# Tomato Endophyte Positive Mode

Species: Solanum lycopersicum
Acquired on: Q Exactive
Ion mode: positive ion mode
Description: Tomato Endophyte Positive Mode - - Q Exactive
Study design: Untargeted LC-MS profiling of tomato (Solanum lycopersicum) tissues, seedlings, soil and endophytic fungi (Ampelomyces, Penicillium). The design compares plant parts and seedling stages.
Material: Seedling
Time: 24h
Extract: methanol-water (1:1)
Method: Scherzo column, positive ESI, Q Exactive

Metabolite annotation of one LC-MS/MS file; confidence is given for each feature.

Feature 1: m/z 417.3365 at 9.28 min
81.0700(28) (C6H9+)
95.0855(15) (C7H11+)
105.0699(12) (C8H9+)
107.0855(17) (C8H11+)
109.1012(47) (C8H13+)
121.1012(17) (C9H13+)
123.1168(23) (C9H15+)
125.0961(29) (C8H13O+)
127.1117(27) (C8H15O+)
133.1011(14) (C10H13+)
147.1168(17) (C11H15+)
151.1118(14) (C10H15O+)
159.1168(14) (C12H15+)
161.1326(23) (C12H17+)
215.1796(100) (C16H23+)
233.1898(16) (C16H25O+ (loss of C11H20O2))
273.2209(19) (C19H29O+ (loss of C8H16O2))
399.3303(18)
What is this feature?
Ion C27H45O3+, likely [M+H]+ of C27H44O3; structure open. Estimated probability 0.89.
Chance of each structure for C27H44O3 [M+H]+: CC1CCC2(OC1)OC1CC3C4CCC5CCC(O)CC5(C)C4CCC3(C)C1C2C: 9%; CC1=C(CCC(C)CO)OC2CC3C4CCC5CC(O)CCC5(C)C4CCC3(C)C12: 4%; CC1CCC2(OC1)OC1CC3C4CCC5CCCCC5(C)C4CCC3(C)C1(O)C2C: 4%; Spirostan-23-ol, CC1COC2(OC3CC4C5CCC6CCCCC6(C)C5CCC4(C)C3C2C)C(O)C1: 4%; other: 79%

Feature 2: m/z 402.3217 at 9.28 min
72.0447(5) (C3H6NO+)
74.0603(5) (C3H8NO+)
81.0700(5) (C6H9+)
97.1012(26) (C7H13+)
109.1012(5) (C8H13+)
140.1434(8) (C9H18N+)
143.1430(14) (C9H19O+)
158.1541(100) (C9H20NO+)
186.1490(12) (C10H20NO2+)
198.1489(18) (C11H20NO2+)
208.1334(12) (C12H18NO2+ (loss of C10H26O3))
226.1439(13)
242.1747(6) (C13H24NO3+ (loss of C9H20O2))
244.1544(16) (C12H22NO4+ (loss of C10H22O))
338.2688(10) (C20H36NO3+ (loss of C2H8O2))
356.2798(18) (C20H38NO4+ (loss of C2H6O))
384.3108(14) (C22H42NO4+ (loss of H2O))
402.3216(48) (C22H44NO5+ precursor)
What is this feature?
Best ion formula, uncertain: C22H44NO5+. Estimated probability 0.50.

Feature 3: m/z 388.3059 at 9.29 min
71.0494(5) (C4H7O+)
95.0855(21) (C7H11+)
109.1012(3)
112.1121(4)
113.0961(4) (C7H13O+)
119.0855(2)
130.1227(100) (C7H16NO+)
137.0963(2)
154.1227(21) (C9H16NO+)
224.1644(3)
292.2267(3)
296.2579(2)
324.2529(6) (C19H34NO3+ (loss of C2H8O2))
338.2686(3)
345.1523(2)
370.2952(8) (C21H40NO4+ (loss of H2O))
388.3081(3) (C21H42NO5+ precursor)
Which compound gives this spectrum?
Ion C21H42NO5+, likely [M+H]+ of C21H41NO5; structure open. Likely class: Fatty Acyls. Estimated probability 0.90.

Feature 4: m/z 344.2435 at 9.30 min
81.0700(3)
86.0965(7) (C5H12N+)
91.0542(2)
93.0698(2)
95.0855(2)
107.0856(3)
117.0334(3)
121.1010(2)
145.0284(14) (C9H5O2+ (loss of C9H29NO3))
166.1228(6) (C10H16NO+ (loss of C8H18O4))
177.0547(22) (C10H9O3+ (loss of C8H25NO2))
184.1332(14) (C10H18NO2+ (loss of C8H16O3))
234.1862(2)
252.1956(31) (C15H26NO2+ (loss of C3H8O3))
270.2062(11) (C15H28NO3+ (loss of C3H6O2))
280.2266(6) (C17H30NO2+ (loss of CH2O2 + H2O))
298.2370(100) (C17H32NO3+ (loss of CH2O2))
344.2434(22) (C18H34NO5+ precursor)
What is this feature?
Ion C18H34NO5+, likely [M+H]+ of C18H33NO5; structure open. Likely class: Carboxylic acids and derivatives. Estimated probability 0.94.

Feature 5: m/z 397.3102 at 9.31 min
81.0700(8) (C6H9+)
91.0542(6) (C7H7+)
93.0699(6) (C7H9+)
95.0855(7) (C7H11+)
105.0698(13) (C8H9+)
107.0855(8) (C8H11+)
109.1012(6) (C8H13+)
111.0440(5) (C6H7O2+)
111.1167(5) (C8H15+)
119.0855(8) (C9H11+)
121.1012(7) (C9H13+)
133.1011(6) (C10H13+)
139.1117(7) (C9H15O+)
159.1168(6) (C12H15+)
215.1796(15) (C16H23+ (loss of C11H18O2))
253.1951(11) (C19H25+ (loss of C8H16O2))
379.2994(9) (C27H39O+ (loss of H2O))
397.3103(100) (C27H41O2+ precursor)
Annotation?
Composition C27H41O2+; not identified further. Estimated probability 1.00.

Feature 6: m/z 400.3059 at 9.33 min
81.0700(5) (C6H9+)
83.0857(7) (C6H11+)
93.0699(14) (C7H9+)
95.0855(5) (C7H11+)
109.1013(7) (C8H13+)
110.0965(9) (C7H12N+)
111.0804(22) (C7H11O+)
124.1121(9) (C8H14N+)
128.1070(100) (C7H14NO+)
144.1383(9) (C8H18NO+)
152.1069(9) (C9H14NO+)
200.1644(6) (C11H22NO2+)
200.2008(14) (C12H26NO+)
238.1803(6) (C14H24NO2+ (loss of C8H18O3))
336.2529(11) (C20H34NO3+ (loss of C2H8O2))
354.2643(5) (C20H36NO4+ (loss of C2H6O))
382.2950(13) (C22H40NO4+ (loss of H2O))
400.3009(7)
Which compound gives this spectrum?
Best ion formula, uncertain: C22H42NO5+. Estimated probability 0.50.

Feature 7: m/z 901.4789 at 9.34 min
81.0700(13) (C6H9+)
85.0285(100) (C4H5O2+)
91.0390(12) (C3H7O3+)
93.0698(12) (C7H9+)
97.0284(49) (C5H5O2+)
105.0699(19) (C8H9+)
107.0854(16) (C8H11+)
109.0284(13) (C6H5O2+)
111.0440(16) (C6H7O2+)
119.0855(14) (C9H11+)
121.1012(19) (C9H13+)
127.0389(37) (C6H7O3+)
139.1118(12) (C9H15O+)
145.0496(24) (C6H9O4+)
215.1796(36) (C16H23+)
397.3097(12) (C27H41O2+)
415.3207(26) (C27H43O3+)
901.4792(50) (C45H73O18+ precursor)
What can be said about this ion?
Composition C45H73O18+; not identified further. Likely class: Steroids and steroid derivatives. Estimated probability 0.92.

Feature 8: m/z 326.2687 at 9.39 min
79.0544(8) (C6H7+)
81.0700(13) (C6H9+)
91.0543(7) (C7H7+)
93.0700(12) (C7H9+)
95.0855(10) (C7H11+)
97.1012(8) (C7H13+)
107.0856(8) (C8H11+)
109.1012(8) (C8H13+)
119.0855(9) (C9H11+)
125.0962(7) (C8H13O+)
154.1227(8) (C9H16NO+ (loss of C10H20O2))
165.0910(8) (C10H13O2+ (loss of C9H23NO))
182.1175(11) (C10H16NO2+ (loss of C9H20O))
214.1440(10) (C11H20NO3+ (loss of C8H16))
277.2158(8) (C18H29O2+ (loss of CH7NO))
294.2413(9) (C18H32NO2+ (loss of CH4O))
308.2578(25) (C19H34NO2+ (loss of H2O))
326.2688(100) (C19H36NO3+ precursor)
What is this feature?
Composition C19H36NO3+; not identified further. Estimated probability 0.99.

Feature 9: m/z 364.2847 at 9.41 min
79.0544(2) (C6H7+)
81.0700(7) (C6H9+)
93.0699(3) (C7H9+)
95.0854(7) (C7H11+)
98.0600(22) (C5H8NO+)
99.0678(6)
107.0855(2) (C8H11+)
109.1011(5) (C8H13+)
112.0756(3) (C6H10NO+)
119.0855(2) (C9H11+)
124.0757(13) (C7H10NO+)
125.0834(2)
138.0912(4) (C8H12NO+)
255.1827(14)
294.2053(3) (C17H28NO3+ (loss of C5H10))
318.2422(6) (C20H32NO2+ (loss of C2H6O))
336.2524(3) (C20H34NO3+ (loss of C2H4))
364.2843(100) (C22H38NO3+ precursor)
What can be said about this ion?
Composition C22H38NO3+; not identified further. Estimated probability 0.99.

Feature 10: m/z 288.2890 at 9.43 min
71.0858(2) (C5H11+)
76.0760(1) (C3H10NO+)
85.1012(1) (C6H13+)
88.0759(1) (C4H10NO+)
102.0913(14) (C5H12NO+ (loss of C12H26O))
118.0860(1) (C5H12NO2+ (loss of C12H26))
120.1019(15) (C5H14NO2+ (loss of C12H24))
244.2638(3) (C15H34NO+ (loss of C2H4O))
288.2892(100) (C17H38NO2+ precursor)
What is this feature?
Ion C17H38NO2+, likely [M]+ of C17H38NO2; structure open. Likely class: Organonitrogen compounds. Estimated probability 0.94.
Chance of each structure for C17H38NO2 [M]+: dodecyl-bis(2-hydroxyethyl)-methylazanium, CCCCCCCCCCCC[N+](C)(CCO)CCO: 24%; 2,3-dihydroxypropyl-dodecyl-dimethylazanium, CCCCCCCCCCCC[N+](C)(C)CC(O)CO: 16%; other: 60%

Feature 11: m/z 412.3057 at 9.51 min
79.0544(7) (C6H7+)
81.0700(11) (C6H9+)
86.0601(12) (C4H8NO+)
87.0441(14) (C4H7O2+)
93.0698(9) (C7H9+)
95.0492(5) (C6H7O+)
95.0854(8) (C7H11+)
97.1012(7) (C7H13+)
104.0705(13) (C4H10NO2+)
107.0855(8) (C8H11+)
109.1011(8) (C8H13+)
125.0961(6) (C8H13O+)
165.1273(6) (C11H17O+)
232.1698(5)
277.2158(19) (C18H29O2+ (loss of C5H13NO3))
362.2689(5) (C22H36NO3+ (loss of CH6O2))
394.2954(36) (C23H40NO4+ (loss of H2O))
412.3046(100) (C23H42NO5+ precursor)
Identity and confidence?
Composition C23H42NO5+; not identified further. Estimated probability 0.99.

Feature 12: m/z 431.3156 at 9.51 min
81.0700(4) (C6H9+)
93.0699(3) (C7H9+)
95.0855(4) (C7H11+)
101.0597(5)
105.0698(7) (C8H9+)
107.0855(5) (C8H11+)
119.0856(5) (C9H11+)
121.1011(4) (C9H13+)
133.1011(4) (C10H13+)
135.1168(4) (C10H15+)
145.1011(5) (C11H13+)
147.1168(12) (C11H15+)
159.1169(8) (C12H15+)
161.1325(68) (C12H17+)
173.1324(5) (C13H17+)
255.2106(34) (C19H27+ (loss of C8H16O4))
273.2209(100) (C19H29O+ (loss of C8H14O3))
431.3192(10) (C27H43O4+ precursor)
Best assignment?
Level 3: related to the [M+H]+ ion of Tigogenin, CC1CCC2(OC1)OC1CC3C4CCC5CC(O)CCC5(C)C4CCC3(C)C1C2C, with +O -H2 (+13.9793 Da). Ion C27H43O4+, neutral C27H42O4. Reads as CH2 oxidized to a carbonyl. The scaffold is a hypothesis.

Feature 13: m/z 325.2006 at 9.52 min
79.0544(46) (C6H7+)
81.0701(63) (C6H9+)
93.0699(49) (C7H9+)
95.0491(51) (C6H7O+)
95.0855(56) (C7H11+)
97.1012(84) (C7H13+)
107.0855(50) (C8H11+)
109.0648(42) (C7H9O+)
109.1012(54) (C8H13+)
119.0855(38) (C9H11+)
121.0648(61) (C8H9O+)
125.0961(74) (C8H13O+)
137.0961(88) (C9H13O+ (loss of C9H16O4))
159.0805(52)
189.1122(46) (C9H17O4+ (loss of C9H12O))
289.1794(100) (C18H25O3+ (loss of 2 H2O))
307.1897(66) (C18H27O4+ (loss of H2O))
325.1998(38) (C18H29O5+ precursor)
What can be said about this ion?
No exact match. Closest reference: FA 18:2;O3 ([M+H-2H2O]+ 293.2111), shifted by +31.9898 (+O2). Ion formula C18H29O5+. The link is tentative.

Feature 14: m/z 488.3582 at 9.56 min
71.0495(2)
86.0601(51) (C4H8NO+)
87.0441(17) (C4H7O2+)
93.0699(2)
95.0855(12) (C7H11+)
98.0601(11) (C5H8NO+)
100.0757(3)
109.1012(4)
121.0649(3)
130.1227(15) (C7H16NO+)
198.1489(99) (C11H20NO2+)
216.1596(100) (C11H22NO3+)
321.2421(4)
396.3119(2)
447.3468(3)
470.3477(6) (C26H48NO6+ (loss of H2O))
488.3590(18) (C26H50NO7+ precursor)
Annotation?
Best ion formula, uncertain: C26H50NO7+. Estimated probability 0.74.

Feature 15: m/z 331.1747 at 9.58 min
79.0542(16) (C6H7+)
81.0700(33) (C6H9+)
93.0698(20) (C7H9+)
95.0855(20) (C7H11+)
105.0696(19) (C8H9+)
107.0855(19) (C8H11+)
119.0857(19) (C9H11+)
121.1012(24) (C9H13+)
133.1012(17) (C10H13+ (loss of C6H14O7))
141.0183(16) (C6H5O4+ (loss of C10H22O3))
147.1171(30) (C11H15+ (loss of C5H12O7))
155.0343(20) (C7H7O4+ (loss of C9H20O3))
175.1115(14) (C12H15O+ (loss of C4H12O6))
193.1225(24) (C12H17O2+ (loss of C4H10O5))
221.1168(19) (C13H17O3+ (loss of C3H10O4))
239.1278(16) (C13H19O4+ (loss of C3H8O3))
267.1229(35) (C14H19O5+ (loss of C2H8O2))
295.1531(100) (C16H23O5+ (loss of 2 H2O))
Best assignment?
Ion C16H27O7+, likely [M+H]+ of C16H26O7; structure open. Estimated probability 0.94.

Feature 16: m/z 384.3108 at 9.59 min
79.0544(7) (C6H7+)
81.0700(12) (C6H9+)
83.0857(5) (C6H11+)
91.0542(6) (C7H7+)
93.0699(8) (C7H9+)
95.0855(8) (C7H11+)
97.1012(7) (C7H13+)
107.0855(9) (C8H11+)
109.1012(10) (C8H13+)
119.0854(6) (C9H11+)
125.0961(6) (C8H13O+)
151.1117(5) (C10H15O+)
165.1275(8) (C11H17O+)
277.2159(21)
320.2583(8) (C20H34NO2+ (loss of C2H8O2))
338.2688(5) (C20H36NO3+ (loss of C2H6O))
366.3003(43) (C22H40NO3+ (loss of H2O))
384.3114(100) (C22H42NO4+ precursor)
Best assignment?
Best ion formula, uncertain: C22H42NO4+. Estimated probability 0.50.

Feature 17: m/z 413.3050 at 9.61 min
81.0700(15) (C6H9+)
95.0855(12) (C7H11+)
101.0597(10)
105.0699(9) (C8H9+)
107.0854(10) (C8H11+)
109.1012(8) (C8H13+)
119.0855(8) (C9H11+)
121.0648(14) (C8H9O+)
121.1012(10) (C9H13+)
145.1011(12) (C11H13+)
147.1167(11) (C11H15+)
159.1168(13) (C12H15+)
161.1325(29) (C12H17+)
173.1325(9) (C13H17+)
213.1638(8)
255.2106(100) (C19H27+ (loss of C8H14O3))
395.2956(8) (C27H39O2+ (loss of H2O))
413.3053(42) (C27H41O3+ precursor)
What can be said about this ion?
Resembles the [M+H-H2O]+ spectrum of Tigogenin (CC1CCC2(OC1)OC1CC3C4CCC5CC(O)CCC5(C)C4CCC3(C)C1C2C, m/z 399.3258); the precursor differs by +O -H2. That gives C27H41O3+. Treat the relationship as a lead only.

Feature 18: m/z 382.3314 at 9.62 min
79.0544(6) (C6H7+)
81.0700(12) (C6H9+)
86.0965(5) (C5H12N+)
88.1121(14) (C5H14N+)
91.0542(27) (C7H7+)
93.0699(8) (C7H9+)
95.0855(7) (C7H11+)
97.1013(6) (C7H13+)
107.0854(7) (C8H11+)
109.1011(8) (C8H13+)
119.0855(28) (C9H11+)
125.0961(5) (C8H13O+)
254.2477(6) (C16H32NO+ (loss of C7H12O2))
277.2156(7)
295.2261(5) (C18H31O3+ (loss of C5H13N))
346.3106(14) (C23H40NO+ (loss of 2 H2O))
364.3210(46) (C23H42NO2+ (loss of H2O))
382.3320(100) (C23H44NO3+ precursor)
What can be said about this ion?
Ion C23H44NO3+, likely [M+H]+ of C23H43NO3; structure open. Estimated probability 0.82.

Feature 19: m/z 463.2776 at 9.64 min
124.0371(12) (C4H7NNaO2+)
136.0620(10)
151.0480(9) (C5H8N2NaO2+)
152.0317(7) (C5H7NNaO3+)
154.0476(7) (C5H9NNaO3+)
222.1102(8) (C10H17NNaO3+)
247.1777(7) (C13H24N2NaO+)
308.1697(5)
318.2410(7) (C18H33NNaO2+ (loss of C5H7NO4))
332.2189(19) (C18H31NNaO3+ (loss of C5H9NO3))
333.2267(15) (C17H33O6+ (loss of C6H7N2Na))
334.2342(6) (C18H33NNaO3+ (loss of C5H7NO3))
401.2769(10) (C22H38N2NaO3+ (loss of CH2O3))
419.2881(49) (C22H40N2NaO4+ (loss of CO2))
427.2583(9)
445.2674(31) (C23H38N2NaO5+ (loss of H2O))
446.2511(46) (C23H37NNaO6+ (loss of NH3))
463.2787(100) (C23H40N2NaO6+ precursor)
What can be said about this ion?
Ion C23H40N2NaO6+, likely [M+Na]+ of C23H40N2O6; structure open. Estimated probability 0.96.

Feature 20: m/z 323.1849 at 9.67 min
79.0544(62) (C6H7+)
81.0700(77) (C6H9+)
91.0542(44) (C7H7+)
93.0699(85) (C7H9+)
95.0491(41) (C6H7O+)
95.0855(58) (C7H11+)
97.1012(83) (C7H13+)
99.0805(49) (C6H11O+)
105.0699(41) (C8H9+)
107.0855(73) (C8H11+)
123.0804(60) (C8H11O+)
125.0961(82) (C8H13O+ (loss of C10H14O4))
135.0805(57) (C9H11O+ (loss of C9H16O4))
149.0599(49) (C9H9O2+ (loss of C9H18O3))
189.1122(52) (C9H17O4+ (loss of C9H10O))
269.1532(37) (C18H21O2+ (loss of 3 H2O))
287.1637(100) (C18H23O3+ (loss of 2 H2O))
305.1743(77) (C18H25O4+ (loss of H2O))
Identity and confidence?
Composition C18H27O5+; not identified further. Estimated probability 1.00.

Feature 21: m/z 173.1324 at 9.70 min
81.0700(8) (C6H9+ (loss of C7H8))
83.0856(4) (C6H11+ (loss of C7H6))
85.0647(2)
91.0542(8) (C7H7+ (loss of C6H10))
93.0698(2)
95.0855(3) (C7H11+ (loss of C6H6))
105.0698(6) (C8H9+ (loss of C5H8))
109.1012(47) (C8H13+ (loss of C5H4))
117.0698(5) (C9H9+ (loss of C4H8))
119.0855(9) (C9H11+ (loss of C4H6))
129.0699(4) (C10H9+ (loss of C3H8))
131.0855(75) (C10H11+ (loss of C3H6))
141.0698(2)
143.0854(8) (C11H11+ (loss of C2H6))
144.0932(5)
145.1011(21) (C11H13+ (loss of C2H4))
158.1090(18) (C12H14+•)
173.1324(100) (C13H17+ precursor)
Best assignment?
Composition C13H17+; not identified further. Estimated probability 0.99.

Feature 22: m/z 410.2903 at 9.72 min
72.0810(87) (C4H10N+)
79.0544(28) (C6H7+)
81.0700(34) (C6H9+)
91.0542(23) (C7H7+)
93.0699(22) (C7H9+)
95.0491(47) (C6H7O+)
97.1012(22) (C7H13+)
105.0699(19) (C8H9+)
107.0855(27) (C8H11+)
118.0862(50) (C5H12NO2+)
119.0855(25) (C9H11+)
125.0961(18) (C8H13O+)
223.1329(22) (C13H19O3+ (loss of C10H21NO2))
275.2001(35) (C18H27O2+ (loss of C5H13NO3))
322.2009(17) (C18H28NO4+ (loss of C5H12O))
364.2849(41) (C22H38NO3+ (loss of CH2O2))
392.2793(30) (C23H38NO4+ (loss of H2O))
410.2878(100) (C23H40NO5+ precursor)
Annotation?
Ion C23H40NO5+, likely [M+H]+ of C23H39NO5; structure open. Estimated probability 0.77.

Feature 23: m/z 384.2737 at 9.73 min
81.0700(17) (C6H9+)
91.0542(16) (C7H7+)
93.0699(14) (C7H9+)
95.0856(16) (C7H11+)
97.1013(11) (C7H13+)
107.0855(14) (C8H11+)
109.1012(17) (C8H13+)
117.0699(12) (C9H9+)
119.0855(16) (C9H11+)
135.0804(12) (C9H11O+)
208.1334(22) (C12H18NO2+ (loss of C9H20O3))
226.1439(11) (C12H20NO3+ (loss of C9H18O2))
277.2161(29) (C18H29O2+ (loss of C3H9NO3))
295.2263(17) (C18H31O3+ (loss of C3H7NO2))
320.2588(18) (C20H34NO2+ (loss of CH2O2 + H2O))
338.2687(55) (C20H36NO3+ (loss of CH2O2))
366.2638(21) (C21H36NO4+ (loss of H2O))
384.2748(100) (C21H38NO5+ precursor)
Annotation?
Ion C21H38NO5+, likely [M+H]+ of C21H37NO5; structure open. Estimated probability 0.81.
Chance of each structure for C21H37NO5 [M+H]+: CCCCCCCCC(=O)C(=O)CCCCCCCC(=O)NC(C)C(=O)O (in silico): 18%; other: 82%

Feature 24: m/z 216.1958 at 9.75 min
71.0859(10) (C5H11+ (loss of C7H15NO2))
79.0545(12) (C6H7+ (loss of C6H19NO2))
81.0700(48) (C6H9+ (loss of C6H17NO2))
83.0856(72) (C6H11+ (loss of C6H15NO2))
93.0700(25) (C7H9+ (loss of C5H17NO2))
95.0855(32) (C7H11+ (loss of C5H15NO2))
97.0649(24) (C6H9O+ (loss of C6H17NO))
97.1012(54) (C7H13+ (loss of C5H13NO2))
107.0855(48) (C8H11+ (loss of C4H15NO2))
109.1012(16) (C8H13+ (loss of C4H13NO2))
111.0805(24) (C7H11O+ (loss of C5H15NO))
121.1012(32) (C9H13+ (loss of C3H13NO2))
125.0963(19)
135.1171(10) (C10H15+ (loss of C2H11NO2))
163.1482(100) (C12H19+ (loss of 2 H2O + NH3))
181.1588(47) (C12H21O+ (loss of H2O + NH3))
184.0933(11)
198.1851(24) (C12H24NO+ (loss of H2O))
What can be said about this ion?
Composition C12H26NO2+; not identified further. Estimated probability 1.00.

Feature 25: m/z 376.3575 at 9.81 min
91.0542(11) (C7H7+)
117.0698(5) (C9H9+)
119.0855(100) (C9H11+)
136.0619(5)
256.2633(13) (C16H34NO+ (loss of C9H12))
258.2788(2)
376.3577(53) (C25H46NO+ precursor)
Identity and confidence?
Ion C25H46NO+, likely [M]+ of C25H46NO; structure open. Likely class: Benzene and substituted derivatives. Estimated probability 0.76.
Chance of each structure for C25H46NO [M]+: CCc1ccc(C[N+](C)(C)CCCCCCCCCCCCCCO)cc1 (in silico): 15%; other: 85%

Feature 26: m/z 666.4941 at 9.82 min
81.0701(21) (C6H9+)
91.0542(13) (C7H7+)
93.0699(19) (C7H9+)
95.0854(26) (C7H11+)
107.0856(16) (C8H11+)
109.1012(63) (C8H13+)
119.0855(19) (C9H11+)
151.1120(13) (C10H15O+)
173.1173(28) (C9H17O3+)
275.1989(13)
292.2268(16) (C18H30NO2+)
293.2104(31) (C18H29O3+)
310.2370(100) (C18H32NO3+)
312.2536(22) (C18H34NO3+)
338.2688(22) (C20H36NO3+)
602.4431(18) (C36H60NO6+ (loss of C2H8O2))
648.4841(60) (C38H66NO7+ (loss of H2O))
666.4960(59) (C38H68NO8+ precursor)
Identity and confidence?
Best ion formula, uncertain: C38H68NO8+. Estimated probability 0.89.

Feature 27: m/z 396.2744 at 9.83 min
81.0700(7) (C6H9+)
83.0856(5) (C6H11+)
93.0699(3) (C7H9+)
95.0855(7) (C7H11+)
97.1012(4) (C7H13+)
107.0856(3) (C8H11+)
109.1011(3) (C8H13+)
110.0600(4) (C6H8NO+)
112.0756(3) (C6H10NO+)
156.0655(11) (C7H10NO3+)
157.0732(3)
170.0815(3) (C8H12NO3+)
240.1593(6) (C13H22NO3+ (loss of C9H16O2))
285.1566(13) (C14H23NO5+•)
332.2582(14) (C21H34NO2+ (loss of CH2O2 + H2O))
350.2692(25) (C21H36NO3+ (loss of CH2O2))
378.2649(9) (C22H36NO4+ (loss of H2O))
396.2756(100) (C22H38NO5+ precursor)
Identity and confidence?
Composition C22H38NO5+; not identified further. Estimated probability 0.99.

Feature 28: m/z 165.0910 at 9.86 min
81.0700(12) (C6H9+ (loss of C4H4O2))
91.0542(100) (C7H7+ (loss of C3H6O2))
93.0699(7) (C7H9+ (loss of C3H4O2))
95.0491(11) (C6H7O+ (loss of C4H6O))
95.0855(10) (C7H11+ (loss of C3H2O2))
105.0699(47) (C8H9+ (loss of C2H4O2))
107.0855(9) (C8H11+ (loss of C2H2O2))
109.0648(16) (C7H9O+ (loss of C3H4O))
119.0856(14) (C9H11+ (loss of CH2O2))
121.0284(15) (C7H5O2+ (loss of C3H8))
121.1011(10) (C9H13+ (loss of CO2))
123.0804(13) (C8H11O+ (loss of C2H2O))
133.0648(20) (C9H9O+ (loss of CH4O))
137.0962(12) (C9H13O+ (loss of CO))
147.0441(12)
147.1168(17)
150.0677(9)
165.0911(97) (C10H13O2+ precursor)
Best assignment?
Composition C10H13O2+; not identified further. Estimated probability 1.00.

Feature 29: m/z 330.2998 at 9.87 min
72.0446(5) (C3H6NO+)
74.0602(5) (C3H8NO+)
79.0544(8) (C6H7+)
81.0700(17) (C6H9+)
83.0857(8) (C6H11+)
91.0542(5) (C7H7+)
93.0699(8) (C7H9+)
95.0855(18) (C7H11+)
97.1013(4) (C7H13+)
105.0699(4) (C8H9+)
107.0855(4) (C8H11+)
109.1012(10) (C8H13+)
121.1011(6) (C9H13+)
123.1167(4) (C9H15+)
276.2678(6)
294.2785(33) (C19H36NO+ (loss of 2 H2O))
312.2890(33) (C19H38NO2+ (loss of H2O))
330.2999(100) (C19H40NO3+ precursor)
What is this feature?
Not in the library, but it fragments like SPB 17:1;O2 offset by +44.0262 = +C2H4O. That gives C19H39NO3 ([M+H]+). The scaffold is a hypothesis.
